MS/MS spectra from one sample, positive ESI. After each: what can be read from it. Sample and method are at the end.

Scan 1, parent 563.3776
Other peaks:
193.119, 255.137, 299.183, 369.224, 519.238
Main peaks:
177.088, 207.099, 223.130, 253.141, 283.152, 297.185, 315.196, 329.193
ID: Unknown. RT 5.7 min.

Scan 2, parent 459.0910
Other peaks:
333.914
Main peaks:
321.058 [C13H14NaO8+], 339.069 [C13H16NaO9+], 441.080 [C20H18NaO10+], 459.089 [C20H20NaO11+ (precursor)]
ID: C20H20NaO11+; most likely C20H20O11 as [M+Na]+. No structure assigned. RT 5.7 min.

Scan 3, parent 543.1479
Other peaks:
333.941, 333.975, 365.064 [C18H14NaO7+], 366.071, 380.087 [C19H17NaO7+•]
Main peaks:
381.095 [C19H18NaO7+], 543.148 [C25H28NaO12+ (precursor)]
ID: C25H28NaO12+; most likely C25H28O12 as [M+Na]+. No structure assigned. RT 6.0 min.
Ranked candidates for C25H28O12 [M+Na]+: 0.08 COc1ccc(-c2oc3cc(OC)c(OC)c(OC4OC(CO)C(O)C(O)C4O)c3c(=O)c2OC)cc1 (in silico); 0.03 COc1cc(O)c2c(=O)c(OC)c(-c3cc(C)c(OC)cc3OC3OC(CO)C(O)C(O)C3O)oc2c1; 0.89 none of these

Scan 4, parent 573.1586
Other peaks:
169.047 [C6H10NaO4+], 176.008 [C7H5NaO4+•], 185.043 [C6H10NaO5+], 313.274, 329.084 [C12H18NaO9+], 421.111 [C18H22NaO10+], 447.090 [C19H20NaO11+], 465.101 [C19H22NaO12+], 467.168 [C24H28NaO8+], 482.103 [C19H23NaO13+•], 511.158 [C25H28NaO10+], 513.136, 529.168 [C25H30NaO11+]
Main peaks:
573.159 [C26H30NaO13+ (precursor)]
ID: C26H30NaO13+; most likely C26H30O13 as [M+Na]+. No structure assigned. RT 6.0 min.

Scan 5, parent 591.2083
Other peaks:
137.060 [C8H9O2+], 161.059 [C10H9O2+], 163.075 [C10H11O2+], 323.128 [C20H19O4+]
Main peaks:
85.029 [C4H5O2+], 127.039 [C6H7O3+], 311.128 [C19H19O4+], 325.144 [C20H21O4+], 335.128 [C21H19O4+], 343.154 [C20H23O5+], 353.139 [C21H21O5+], 367.155 [C22H23O5+], 385.166 [C22H25O6+], 433.165 [C26H25O6+]
ID: C29H35O13+; most likely C29H34O13 as [M+H]+. No structure assigned. RT 5.6 min.

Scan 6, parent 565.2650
Other peaks:
85.029 [C4H5O2+], 105.019 [C3H5O4+], 109.029 [C6H5O2+], 123.117 [C9H15+], 145.050 [C6H9O4+], 189.091 [C12H13O2+], 203.107 [C13H15O2+], 215.107 [C14H15O2+], 231.050 [C9H11O7+], 243.138 [C16H19O2+], 253.195 [C19H25+]
Main peaks:
127.039 [C6H7O3+], 299.201 [C20H27O2+], 317.211 [C20H29O3+]
ID: C29H41O11+; most likely C29H40O11 as [M+H]+. No structure assigned. RT 6.3 min.

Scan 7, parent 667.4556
Other peaks:
171.014, 173.096 [C12H13O+], 177.089 [C9H14NaO2+], 191.107 [C12H15O2+], 315.194 [C18H28NaO3+], 331.191 [C20H27O4+], 333.204 [C18H30NaO4+], 371.220 [C21H32NaO4+], 373.236 [C21H34NaO4+], 375.252 [C21H36NaO4+], 498.152, 597.389
Main peaks:
317.209 [C18H30NaO3+], 667.455 [C39H64NaO7+ (precursor)]
ID: C39H64NaO7+; most likely C39H64O7 as [M+Na]+. No structure assigned. RT 7.9 min.
Ranked candidates for C39H64O7 [M+Na]+: 0.48 DG(9D3/9D3/0:0), CCCc1oc(CCCCCCCCC(=O)OCC(CO)OC(=O)CCCCCCCCc2oc(CCC)c(C)c2C)c(C)c1C; 0.04 CCCCCCc1ccc(CCCCCCCC(=O)OCC(O)COC(=O)CCCCCCCc2ccc(CCCCCC)o2)o1; 0.48 none of these

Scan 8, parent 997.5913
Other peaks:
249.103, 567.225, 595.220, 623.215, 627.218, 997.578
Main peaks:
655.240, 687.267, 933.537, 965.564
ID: Unknown. RT 7.9 min.

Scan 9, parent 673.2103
Other peaks:
137.060 [C8H9O2+], 161.060 [C10H9O2+], 291.102 [C19H15O3+], 292.107, 323.126 [C18H20NaO4+], 425.156, 498.912, 521.648, 569.200 [C28H34NaO11+], 648.048, 665.460
Main peaks:
587.210 [C28H36NaO12+], 629.221 [C30H38NaO13+], 673.211 [C31H38NaO15+ (precursor)]
ID: C31H38NaO15+; most likely C31H38O15 as [M+Na]+. No structure assigned. RT 5.6 min.

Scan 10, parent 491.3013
Other peaks:
89.060, 253.144, 309.206 [C18H29O4+]
Main peaks:
135.081 [C9H11O+], 173.096 [C12H13O+], 223.133 [C13H19O3+]
ID: Composition C28H43O7+; not identified further. Likely class: Benzene and substituted derivatives. RT 7.8 min.

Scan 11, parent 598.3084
Other peaks:
97.029 [C5H5O2+], 205.071 [C8H13O6+], 334.005
Main peaks:
85.029 [C4H5O2+], 103.040 [C4H7O3+], 109.029 [C6H5O2+], 127.039 [C6H7O3+], 145.050 [C6H9O4+], 163.060 [C6H11O5+], 187.060 [C8H11O5+], 271.082 [C12H15O7+], 289.092 [C12H17O8+], 333.965, 349.114 [C14H21O10+]
ID: C26H48NO14+; most likely C26H44O14 as [M+NH4]+. No structure assigned. RT 6.5 min.

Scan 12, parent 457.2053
Other peaks:
174.969, 200.948, 200.985, 260.970, 277.001, 283.080 [C11H16NaO7+], 329.125, 330.131 [C15H22O8+•], 347.138, 390.151, 395.205 [C19H32NaO7+]
Main peaks:
345.080 [C12H18NaO10+], 348.141 [C15H24O9+•], 457.205 [C20H34NaO10+ (precursor)]
ID: C20H34NaO10+; most likely C20H34O10 as [M+Na]+. No structure assigned. This ion alone may not settle the call. RT 5.8 min.

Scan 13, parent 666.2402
Other peaks:
199.075 [C13H11O2+], 259.076, 263.108 [C18H15O2+], 292.108, 383.150
Main peaks:
137.060 [C8H9O2+], 161.060 [C10H9O2+], 291.102 [C19H15O3+], 323.128 [C20H19O4+]
ID: C31H40NO15+; most likely C31H36O15 as [M+NH4]+. No structure assigned. RT 5.6 min.
Ranked candidates for C31H36O15 [M+NH4]+: 0.14 COc1cc(C2Oc3c(OC)cc(C=CCOC4OC(COC(=O)CC(=O)O)C(O)C(O)C4O)cc3C2COC(C)=O)ccc1O (in silico); 0.86 none of these

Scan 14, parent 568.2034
Other peaks:
99.045 [C5H7O2+], 109.029 [C6H5O2+], 187.060 [C8H11O5+], 217.086 [C13H13O3+], 289.092 [C12H17O8+], 307.102
Main peaks:
85.029 [C4H5O2+], 91.055 [C7H7+], 97.029 [C5H5O2+], 103.039 [C4H7O3+], 127.039 [C6H7O3+], 145.050 [C6H9O4+], 163.060 [C6H11O5+], 271.081 [C12H15O7+]
ID: C26H34NO13+; most likely C26H30O13 as [M+NH4]+. No structure assigned. RT 6.0 min.

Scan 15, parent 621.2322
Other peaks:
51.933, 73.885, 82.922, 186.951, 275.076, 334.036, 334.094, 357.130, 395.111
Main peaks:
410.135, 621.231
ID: Unassigned. RT 6.6 min.

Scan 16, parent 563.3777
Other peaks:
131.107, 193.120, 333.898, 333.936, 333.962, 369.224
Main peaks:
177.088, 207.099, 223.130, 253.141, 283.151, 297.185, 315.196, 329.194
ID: Not annotated. RT 5.7 min.

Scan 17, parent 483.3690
Other peaks:
81.071 [C6H9+], 109.102 [C8H13+], 123.117 [C9H15+], 171.102 [C9H15O3+]
Main peaks:
57.071 [C4H9+], 71.086 [C5H11+], 83.086 [C6H11+], 85.102 [C6H13+], 95.086 [C7H11+], 97.102 [C7H13+], 125.096 [C8H13O+], 189.112 [C9H17O4+], 227.128 [C12H19O4+], 483.369 [C28H51O6+ (precursor)]
ID: Best formula C28H50O6 as [M+H]+; not identified further. RT 7.9 min.

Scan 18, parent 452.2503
Other peaks:
69.071 [C5H9+], 97.029 [C5H5O2+], 99.045 [C5H7O2+], 109.029 [C6H5O2+], 187.060 [C8H11O5+], 205.071 [C8H13O6+], 271.081, 289.092
Main peaks:
85.029 [C4H5O2+], 103.039 [C4H7O3+], 127.039 [C6H7O3+], 145.050 [C6H9O4+], 163.060 [C6H11O5+], 307.103 [C12H19O9+]
ID: C20H38NO10+; most likely C20H34O10 as [M+NH4]+. No structure assigned. RT 5.8 min.
Ranked candidates for C20H34O10 [M+NH4]+: 0.16 C=CC(CCCCC)OC1OC(COC(=O)CC(C)(O)CC(=O)O)C(O)C(O)C1O (in silico); 0.84 none of these

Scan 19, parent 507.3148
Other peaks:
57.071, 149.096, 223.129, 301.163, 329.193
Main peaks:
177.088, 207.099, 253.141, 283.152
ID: No confident match or formula. RT 7.8 min.

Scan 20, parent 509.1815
Other peaks:
345.097, 398.102
Main peaks:
149.096 [C10H13O+], 331.081 [C17H15O7+], 359.076 [C18H15O8+], 360.084 [C18H16O8+•], 361.092 [C18H17O8+], 509.181 [C28H29O9+ (precursor)]
ID: Level 4: C28H29O9+. RT 8.0 min.

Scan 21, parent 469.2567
Other peaks:
233.115 [C12H18NaO3+], 241.120 [C14H18NaO2+], 269.151 [C16H22NaO2+], 273.110 [C14H18NaO4+], 295.167 [C18H24NaO2+], 369.356, 381.205 [C22H30NaO4+], 423.215 [C24H32NaO5+], 435.250, 451.246 [C26H36NaO5+]
Main peaks:
297.146 [C17H22NaO3+], 409.235 [C24H34NaO4+], 441.225 [C24H34NaO6+], 469.257 [C26H38NaO6+ (precursor)]
ID: C26H38NaO6+; most likely C26H38O6 as [M+Na]+. No structure assigned. RT 7.7 min.

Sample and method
Species: Mentha x piperita
Mass spectrometer: Orbitrap Fusion
Setting: botanical garden, adult live plants
Material: stem
Title: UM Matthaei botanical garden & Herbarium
Keywords: Plant peptides
